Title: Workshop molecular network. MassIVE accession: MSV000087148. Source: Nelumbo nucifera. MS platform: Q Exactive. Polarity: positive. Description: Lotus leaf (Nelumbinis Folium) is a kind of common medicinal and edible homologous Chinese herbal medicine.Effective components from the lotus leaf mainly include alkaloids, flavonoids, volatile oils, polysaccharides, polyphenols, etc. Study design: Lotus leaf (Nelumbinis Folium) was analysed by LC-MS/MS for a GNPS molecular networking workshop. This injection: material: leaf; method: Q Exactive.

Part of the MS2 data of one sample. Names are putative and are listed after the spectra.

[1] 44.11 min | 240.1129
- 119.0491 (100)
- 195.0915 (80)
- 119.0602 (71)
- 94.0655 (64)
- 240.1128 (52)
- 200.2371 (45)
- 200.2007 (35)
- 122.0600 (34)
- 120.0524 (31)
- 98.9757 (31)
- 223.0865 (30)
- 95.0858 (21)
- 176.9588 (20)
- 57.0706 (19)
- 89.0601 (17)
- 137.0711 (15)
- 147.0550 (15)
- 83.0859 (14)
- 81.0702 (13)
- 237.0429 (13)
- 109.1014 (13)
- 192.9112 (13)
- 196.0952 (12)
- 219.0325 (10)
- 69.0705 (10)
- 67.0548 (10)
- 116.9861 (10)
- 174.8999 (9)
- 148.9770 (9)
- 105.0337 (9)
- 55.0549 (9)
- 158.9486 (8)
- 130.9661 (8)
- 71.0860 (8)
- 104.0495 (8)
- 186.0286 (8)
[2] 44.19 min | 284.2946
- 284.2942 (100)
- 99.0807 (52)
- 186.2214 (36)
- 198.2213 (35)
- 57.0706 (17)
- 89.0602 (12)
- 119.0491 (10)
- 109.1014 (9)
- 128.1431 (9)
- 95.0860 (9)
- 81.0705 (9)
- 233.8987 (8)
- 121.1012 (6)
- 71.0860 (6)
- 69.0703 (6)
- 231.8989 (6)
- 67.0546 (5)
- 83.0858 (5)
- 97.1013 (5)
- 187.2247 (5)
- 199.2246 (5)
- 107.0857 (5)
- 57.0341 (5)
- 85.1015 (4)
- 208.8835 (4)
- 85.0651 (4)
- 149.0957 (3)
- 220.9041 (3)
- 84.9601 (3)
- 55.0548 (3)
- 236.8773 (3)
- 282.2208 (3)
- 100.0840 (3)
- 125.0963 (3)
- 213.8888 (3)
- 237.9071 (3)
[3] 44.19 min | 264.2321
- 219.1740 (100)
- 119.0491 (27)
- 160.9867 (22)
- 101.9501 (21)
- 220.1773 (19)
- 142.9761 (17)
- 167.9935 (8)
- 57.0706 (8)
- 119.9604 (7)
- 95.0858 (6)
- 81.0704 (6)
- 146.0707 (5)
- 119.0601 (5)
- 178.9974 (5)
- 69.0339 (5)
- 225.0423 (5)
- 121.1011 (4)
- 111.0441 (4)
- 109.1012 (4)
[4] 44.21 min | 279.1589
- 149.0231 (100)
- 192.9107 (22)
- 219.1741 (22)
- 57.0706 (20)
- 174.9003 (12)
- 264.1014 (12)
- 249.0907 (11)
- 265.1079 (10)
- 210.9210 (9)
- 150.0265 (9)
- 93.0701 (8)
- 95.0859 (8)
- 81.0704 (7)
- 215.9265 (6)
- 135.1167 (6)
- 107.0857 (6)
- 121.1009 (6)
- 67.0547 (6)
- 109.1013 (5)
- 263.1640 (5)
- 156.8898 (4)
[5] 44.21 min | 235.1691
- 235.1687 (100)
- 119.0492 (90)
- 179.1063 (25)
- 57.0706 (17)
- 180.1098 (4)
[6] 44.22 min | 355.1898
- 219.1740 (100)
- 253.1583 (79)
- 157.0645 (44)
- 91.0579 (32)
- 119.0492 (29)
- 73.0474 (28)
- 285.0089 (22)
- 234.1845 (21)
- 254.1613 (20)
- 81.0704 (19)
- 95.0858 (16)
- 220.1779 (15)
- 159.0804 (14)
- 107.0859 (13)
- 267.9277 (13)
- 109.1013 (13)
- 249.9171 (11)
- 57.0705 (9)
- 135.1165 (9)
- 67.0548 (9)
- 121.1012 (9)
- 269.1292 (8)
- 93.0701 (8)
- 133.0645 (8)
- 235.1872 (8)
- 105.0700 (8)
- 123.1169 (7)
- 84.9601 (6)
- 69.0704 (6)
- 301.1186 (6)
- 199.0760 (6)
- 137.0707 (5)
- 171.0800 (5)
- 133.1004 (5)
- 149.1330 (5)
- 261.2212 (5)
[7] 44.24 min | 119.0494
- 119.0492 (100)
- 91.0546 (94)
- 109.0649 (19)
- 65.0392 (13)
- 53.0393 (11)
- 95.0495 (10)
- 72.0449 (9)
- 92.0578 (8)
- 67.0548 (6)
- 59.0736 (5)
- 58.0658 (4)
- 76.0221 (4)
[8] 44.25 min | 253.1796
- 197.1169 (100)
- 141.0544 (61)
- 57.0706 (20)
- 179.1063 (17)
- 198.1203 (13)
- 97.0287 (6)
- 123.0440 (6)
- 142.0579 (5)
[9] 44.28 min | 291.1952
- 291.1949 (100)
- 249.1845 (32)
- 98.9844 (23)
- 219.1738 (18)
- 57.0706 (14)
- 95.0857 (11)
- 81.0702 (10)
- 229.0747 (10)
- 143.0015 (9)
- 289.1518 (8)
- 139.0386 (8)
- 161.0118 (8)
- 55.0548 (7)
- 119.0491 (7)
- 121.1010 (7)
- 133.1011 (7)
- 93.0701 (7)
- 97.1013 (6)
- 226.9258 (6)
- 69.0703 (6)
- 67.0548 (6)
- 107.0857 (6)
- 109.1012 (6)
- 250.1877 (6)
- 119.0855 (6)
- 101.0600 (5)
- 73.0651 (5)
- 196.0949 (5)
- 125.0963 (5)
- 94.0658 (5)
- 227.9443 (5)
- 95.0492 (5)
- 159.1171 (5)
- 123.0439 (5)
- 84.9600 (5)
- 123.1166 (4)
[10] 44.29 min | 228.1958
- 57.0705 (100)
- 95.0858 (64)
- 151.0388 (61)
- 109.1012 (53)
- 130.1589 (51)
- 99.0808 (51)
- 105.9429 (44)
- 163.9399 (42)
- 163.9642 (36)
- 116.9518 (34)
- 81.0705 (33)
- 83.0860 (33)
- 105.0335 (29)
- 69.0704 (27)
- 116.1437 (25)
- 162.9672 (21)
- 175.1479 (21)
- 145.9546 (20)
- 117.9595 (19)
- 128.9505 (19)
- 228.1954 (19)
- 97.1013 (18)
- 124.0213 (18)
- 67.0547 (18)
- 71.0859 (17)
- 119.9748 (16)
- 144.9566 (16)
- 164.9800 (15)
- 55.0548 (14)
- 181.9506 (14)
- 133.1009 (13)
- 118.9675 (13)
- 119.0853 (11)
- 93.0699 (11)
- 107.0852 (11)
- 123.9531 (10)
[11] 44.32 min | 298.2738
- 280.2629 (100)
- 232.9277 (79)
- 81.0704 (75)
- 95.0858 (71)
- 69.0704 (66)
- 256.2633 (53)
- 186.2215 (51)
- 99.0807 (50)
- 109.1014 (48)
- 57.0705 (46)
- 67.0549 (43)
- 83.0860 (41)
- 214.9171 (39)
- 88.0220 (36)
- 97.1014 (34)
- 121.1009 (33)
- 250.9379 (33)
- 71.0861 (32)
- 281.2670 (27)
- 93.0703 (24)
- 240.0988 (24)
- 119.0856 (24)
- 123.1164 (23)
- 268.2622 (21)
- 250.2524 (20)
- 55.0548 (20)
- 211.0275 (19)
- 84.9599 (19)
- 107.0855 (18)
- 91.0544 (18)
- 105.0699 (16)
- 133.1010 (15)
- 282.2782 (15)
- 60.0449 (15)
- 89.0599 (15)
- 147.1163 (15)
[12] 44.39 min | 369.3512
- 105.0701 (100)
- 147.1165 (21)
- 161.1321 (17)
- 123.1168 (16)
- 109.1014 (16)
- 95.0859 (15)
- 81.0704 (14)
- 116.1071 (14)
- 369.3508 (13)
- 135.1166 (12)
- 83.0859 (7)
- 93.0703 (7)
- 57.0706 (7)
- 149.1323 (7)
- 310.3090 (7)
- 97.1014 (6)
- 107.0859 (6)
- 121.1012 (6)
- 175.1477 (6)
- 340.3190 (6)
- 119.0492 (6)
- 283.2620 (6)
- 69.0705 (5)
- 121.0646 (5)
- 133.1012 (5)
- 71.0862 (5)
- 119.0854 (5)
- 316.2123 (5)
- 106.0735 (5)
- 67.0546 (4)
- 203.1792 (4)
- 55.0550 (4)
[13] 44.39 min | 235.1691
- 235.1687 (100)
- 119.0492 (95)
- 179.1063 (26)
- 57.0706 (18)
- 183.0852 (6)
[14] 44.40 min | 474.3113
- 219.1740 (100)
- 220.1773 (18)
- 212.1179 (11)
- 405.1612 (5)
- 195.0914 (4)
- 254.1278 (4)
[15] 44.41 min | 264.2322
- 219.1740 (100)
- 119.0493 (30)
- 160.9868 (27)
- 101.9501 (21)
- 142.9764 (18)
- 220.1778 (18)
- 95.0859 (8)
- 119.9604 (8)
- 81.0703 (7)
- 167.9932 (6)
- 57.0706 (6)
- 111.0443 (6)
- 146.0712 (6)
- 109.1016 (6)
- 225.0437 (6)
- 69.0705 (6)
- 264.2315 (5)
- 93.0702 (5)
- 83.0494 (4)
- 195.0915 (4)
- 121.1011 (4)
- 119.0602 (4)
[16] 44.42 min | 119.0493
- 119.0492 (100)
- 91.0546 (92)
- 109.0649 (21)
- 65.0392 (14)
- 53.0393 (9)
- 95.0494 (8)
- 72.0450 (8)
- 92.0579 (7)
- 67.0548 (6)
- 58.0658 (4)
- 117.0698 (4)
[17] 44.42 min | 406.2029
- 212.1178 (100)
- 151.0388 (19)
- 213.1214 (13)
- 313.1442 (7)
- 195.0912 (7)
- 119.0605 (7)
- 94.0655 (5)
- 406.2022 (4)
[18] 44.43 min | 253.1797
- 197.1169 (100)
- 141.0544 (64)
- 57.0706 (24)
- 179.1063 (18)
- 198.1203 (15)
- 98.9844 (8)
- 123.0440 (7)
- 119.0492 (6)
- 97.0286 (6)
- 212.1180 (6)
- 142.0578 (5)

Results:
1 (240.1129): Ion formula C14H14N3O+; adduct and structure open.
Annotated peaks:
  240.1128 C14H14N3O+ precursor
  223.0865 C14H11N2O+ (loss of NH3)
  195.0915 C13H11N2+ (loss of CH3NO)
  147.0550 C8H7N2O+ (loss of C6H7N)
  137.0711 C7H9N2O+
  122.0600 C7H8NO+
  119.0602 C7H7N2+
  119.0491 C8H7O+
  105.0337 C7H5O+
  104.0495 C7H6N+
  94.0655 C6H8N+
  81.0702 C6H9+
  69.0705 C5H9+
  67.0548 C5H7+
  57.0706 C4H9+
  55.0549 C4H7+
2 (284.2946): C18H38NO+; most likely C18H37NO as [M+H]+. No structure assigned.
Annotated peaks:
  284.2942 C18H38NO+ precursor
  198.2213 C13H28N+ (loss of C5H10O)
  186.2214 C12H28N+ (loss of C6H10O)
  128.1431 C8H18N+
  125.0963 C8H13O+
  121.1012 C9H13+
  109.1014 C8H13+
  107.0857 C8H11+
  99.0807 C6H11O+
  97.1013 C7H13+
  95.0860 C7H11+
  85.1015 C6H13+
  85.0651 C5H9O+
  83.0858 C6H11+
  81.0705 C6H9+
  71.0860 C5H11+
  69.0703 C5H9+
  67.0546 C5H7+
  57.0706 C4H9+
  57.0341 C3H5O+
  55.0548 C4H7+
3 (264.2321): Ion formula C17H30NO+; adduct and structure open. Likely class: Benzene and substituted derivatives.
Annotated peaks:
  219.1740 C15H23O+ (loss of C2H7N)
  121.1011 C9H13+
  119.0491 C8H7O+
  109.1012 C8H13+
  95.0858 C7H11+
  81.0704 C6H9+
  69.0339 C4H5O+
  57.0706 C4H9+
4 (279.1589): C16H23O4+; most likely C16H22O4 as [M+H]+. No structure assigned. Likely class: Benzene and substituted derivatives.
Chance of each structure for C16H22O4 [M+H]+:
  Dibutyl phthalate, CCCCOC(=O)c1ccccc1C(=O)OCCCC, p=0.18
  Diisobutyl phthalate, CC(C)COC(=O)c1ccccc1C(=O)OCC(C)C, p=0.06
  MEHP, CCCCC(CC)COC(=O)c1ccccc1C(=O)O, p=0.03
  something else, p=0.73
Annotated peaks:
  149.0231 C8H5O3+
  135.1167 C10H15+
  121.1009 C9H13+
  109.1013 C8H13+
  107.0857 C8H11+
  95.0859 C7H11+
  93.0701 C7H9+
  81.0704 C6H9+
  67.0547 C5H7+
  57.0706 C4H9+
5 (235.1691): C15H23O2+; most likely C15H22O2 as [M+H]+. No structure assigned.
Annotated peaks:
  235.1687 C15H23O2+ precursor
  179.1063 C11H15O2+ (loss of C4H8)
  119.0492 C8H7O+
  57.0706 C4H9+
6 (355.1898): C22H27O4+; most likely C22H26O4 as [M+H]+. No structure assigned. Likely class: Steroids and steroid derivatives.
Chance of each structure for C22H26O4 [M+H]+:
  CC(=O)Oc1ccc2c(c1)C=CC1C2CCC2(C)C(OC(C)=O)CCC12 (in silico), p=0.13
  something else, p=0.87
Annotated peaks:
  253.1583 C18H21O+
  219.1740 C15H23O+
  199.0760 C13H11O2+
  171.0800 C12H11O+
  159.0804 C11H11O+
  157.0645 C11H9O+
  149.1330 C11H17+
  135.1165 C10H15+
  133.1004 C10H13+
  133.0645 C9H9O+
  123.1169 C9H15+
  121.1012 C9H13+
  119.0492 C8H7O+
  109.1013 C8H13+
  107.0859 C8H11+
  105.0700 C8H9+
  95.0858 C7H11+
  93.0701 C7H9+
  81.0704 C6H9+
  69.0704 C5H9+
  67.0548 C5H7+
  57.0705 C4H9+
7 (119.0494): Ion formula C8H7O+; adduct and structure open.
Annotated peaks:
  119.0492 C8H7O+ precursor
  91.0546 C7H7+ (loss of CO)
  65.0392 C5H5+ (loss of C3H2O)
  53.0393 C4H5+ (loss of C4H2O)
8 (253.1796): C15H25O3+; most likely C15H24O3 as [M+H]+. No structure assigned.
Chance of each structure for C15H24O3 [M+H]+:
  5,7-ditert-butyl-8-oxabicyclo[3.2.1]octane-3,6-dione, CC(C)(C)C1C(=O)C2(C(C)(C)C)CC(=O)CC1O2, p=0.07
  CC(C)(C)CC(=O)C=CC=CC(=O)OC(C)(C)C (in silico), p=0.04
  something else, p=0.89
Annotated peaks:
  197.1169 C11H17O3+ (loss of C4H8)
  179.1063 C11H15O2+ (loss of C4H10O)
  141.0544 C7H9O3+
  123.0440 C7H7O2+
  97.0287 C5H5O2+
  57.0706 C4H9+
9 (291.1952): Ion formula C18H27O3+; adduct and structure open.
Annotated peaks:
  291.1949 C18H27O3+ precursor
  249.1845 C16H25O2+ (loss of C2H2O)
  219.1738 C15H23O+ (loss of C3H4O2)
  159.1171 C12H15+
  139.0386 C7H7O3+
  133.1011 C10H13+
  125.0963 C8H13O+
  123.1166 C9H15+
  123.0439 C7H7O2+
  121.1010 C9H13+
  119.0855 C9H11+
  119.0491 C8H7O+
  109.1012 C8H13+
  107.0857 C8H11+
  101.0600 C5H9O2+
  97.1013 C7H13+
  95.0857 C7H11+
  95.0492 C6H7O+
  93.0701 C7H9+
  81.0702 C6H9+
  73.0651 C4H9O+
  69.0703 C5H9+
  67.0548 C5H7+
  57.0706 C4H9+
  55.0548 C4H7+
10 (228.1958): Ion formula C13H26NO2+; adduct and structure open.
Annotated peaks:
  228.1954 C13H26NO2+ precursor
  175.1479 C13H19+ (loss of 2 H2O + NH3)
  133.1009 C10H13+ (loss of C3H13NO2)
  130.1589 C8H20N+ (loss of C5H6O2)
  119.0853 C9H11+
  116.1437 C7H18N+
  109.1012 C8H13+
  107.0852 C8H11+
  99.0808 C6H11O+
  97.1013 C7H13+
  95.0858 C7H11+
  93.0699 C7H9+
  83.0860 C6H11+
  81.0705 C6H9+
  71.0859 C5H11+
  69.0704 C5H9+
  67.0547 C5H7+
  57.0705 C4H9+
  55.0548 C4H7+
11 (298.2738): Ion formula C18H36NO2+; adduct and structure open.
Annotated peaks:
  280.2629 C18H34NO+ (loss of H2O)
  256.2633 C16H34NO+ (loss of C2H2O)
  250.2524 C17H32N+ (loss of CH4O2)
  186.2215 C12H28N+
  147.1163 C11H15+
  133.1010 C10H13+
  123.1164 C9H15+
  121.1009 C9H13+
  119.0856 C9H11+
  109.1014 C8H13+
  107.0855 C8H11+
  105.0699 C8H9+
  99.0807 C6H11O+
  97.1014 C7H13+
  95.0858 C7H11+
  93.0703 C7H9+
  91.0544 C7H7+
  83.0860 C6H11+
  81.0704 C6H9+
  71.0861 C5H11+
  69.0704 C5H9+
  67.0549 C5H7+
  60.0449 C2H6NO+
  57.0705 C4H9+
  55.0548 C4H7+
12 (369.3512): Ion formula C27H45+; adduct and structure open. Likely class: Steroids and steroid derivatives.
Annotated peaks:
  369.3508 C27H45+ precursor
  203.1792 C15H23+
  175.1477 C13H19+
  161.1321 C12H17+
  149.1323 C11H17+
  147.1165 C11H15+
  135.1166 C10H15+
  133.1012 C10H13+
  123.1168 C9H15+
  121.1012 C9H13+
  119.0854 C9H11+
  109.1014 C8H13+
  107.0859 C8H11+
  105.0701 C8H9+
  97.1014 C7H13+
  95.0859 C7H11+
  93.0703 C7H9+
  83.0859 C6H11+
  81.0704 C6H9+
  71.0862 C5H11+
  69.0705 C5H9+
  67.0546 C5H7+
  57.0706 C4H9+
  55.0550 C4H7+
13 (235.1691): C15H23O2+; most likely C15H22O2 as [M+H]+. No structure assigned.
Annotated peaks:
  235.1687 C15H23O2+ precursor
  179.1063 C11H15O2+ (loss of C4H8)
  119.0492 C8H7O+
  57.0706 C4H9+
14 (474.3113): Unknown.
15 (264.2322): Ion formula C17H30NO+; adduct and structure open. Likely class: Benzene and substituted derivatives.
Annotated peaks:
  264.2315 C17H30NO+ precursor
  219.1740 C15H23O+ (loss of C2H7N)
  121.1011 C9H13+
  119.0493 C8H7O+
  109.1016 C8H13+
  95.0859 C7H11+
  93.0702 C7H9+
  83.0494 C5H7O+
  81.0703 C6H9+
  69.0705 C5H9+
  57.0706 C4H9+
16 (119.0493): Ion formula C8H7O+; adduct and structure open.
Annotated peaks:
  119.0492 C8H7O+ precursor
  91.0546 C7H7+ (loss of CO)
  65.0392 C5H5+ (loss of C3H2O)
  53.0393 C4H5+ (loss of C4H2O)
17 (406.2029): Ion formula C26H24N5+; adduct and structure open. Likely class: Benzene and substituted derivatives.
Annotated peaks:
  406.2022 C26H24N5+ precursor
  313.1442 C20H17N4+ (loss of C6H7N)
  212.1178 C13H14N3+
  195.0912 C13H11N2+
  119.0605 C7H7N2+
  94.0655 C6H8N+
18 (253.1797): C15H25O3+; most likely C15H24O3 as [M+H]+. No structure assigned.
Chance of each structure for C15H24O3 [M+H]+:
  5,7-ditert-butyl-8-oxabicyclo[3.2.1]octane-3,6-dione, CC(C)(C)C1C(=O)C2(C(C)(C)C)CC(=O)CC1O2, p=0.07
  CC(C)(C)CC(=O)C=CC=CC(=O)OC(C)(C)C (in silico), p=0.04
  something else, p=0.89
Annotated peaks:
  197.1169 C11H17O3+ (loss of C4H8)
  179.1063 C11H15O2+ (loss of C4H10O)
  141.0544 C7H9O3+
  123.0440 C7H7O2+
  119.0492 C8H7O+
  97.0286 C5H5O2+
  57.0706 C4H9+
